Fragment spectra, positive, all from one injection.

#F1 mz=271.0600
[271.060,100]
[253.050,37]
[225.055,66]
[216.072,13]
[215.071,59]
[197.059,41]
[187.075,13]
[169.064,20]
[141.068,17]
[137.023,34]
The ion is C15H11O5+. Estimated probability 1.00. It comes off at 3.6 min.
Assigned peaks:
- 271.060 precursor
- 225.055 C14H9O3+ (loss of CH2O2)
- 197.059 C13H9O2+ (loss of C2H2O3)
- 187.075 C12H11O2+ (loss of C3O3)
- 169.064 C12H9O+ (loss of C3H2O4)
- 137.023 C7H5O3+ (loss of C8H6O2)

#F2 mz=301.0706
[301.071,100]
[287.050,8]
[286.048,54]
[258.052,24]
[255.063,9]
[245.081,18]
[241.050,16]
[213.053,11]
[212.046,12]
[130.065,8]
The ion is C16H13O6+. Estimated probability 1.00. It comes off at 3.7 min.
Assigned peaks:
- 301.071 precursor
- 286.048 C15H10O6+•
- 258.052 C14H10O5+•
- 245.081 C14H13O4+ (loss of C2O2)
- 241.050 C14H9O4+ (loss of C2H4O2)
- 212.046 C13H8O3+•

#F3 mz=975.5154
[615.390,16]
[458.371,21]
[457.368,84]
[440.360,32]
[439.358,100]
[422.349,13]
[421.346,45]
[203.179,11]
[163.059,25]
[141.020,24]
Ion C48H79O20+, likely [M+H]+ of C48H78O20; structure open. Estimated probability 0.93. It comes off at 4.8 min.
Assigned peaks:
- 615.390 C36H55O8+
- 457.368 C30H49O3+
- 439.358 C30H47O2+
- 421.346 C30H45O+
- 203.179 C15H23+
- 163.059 C6H11O5+

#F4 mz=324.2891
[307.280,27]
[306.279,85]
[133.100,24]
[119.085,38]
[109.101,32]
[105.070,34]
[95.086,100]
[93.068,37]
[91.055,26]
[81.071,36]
The ion is C20H38NO2+. Estimated probability 1.00. It comes off at 7.1 min.
Assigned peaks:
- 306.279 C20H36NO+ (loss of H2O)
- 133.100 C10H13+ (loss of C10H25NO2)
- 119.085 C9H11+
- 109.101 C8H13+
- 105.070 C8H9+
- 95.086 C7H11+
- 91.055 C7H7+

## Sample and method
Source: Mus musculus
MS platform: impact
Material: caecum tissue
Health: healthy
Extract: methanol-water (1:1)
Method: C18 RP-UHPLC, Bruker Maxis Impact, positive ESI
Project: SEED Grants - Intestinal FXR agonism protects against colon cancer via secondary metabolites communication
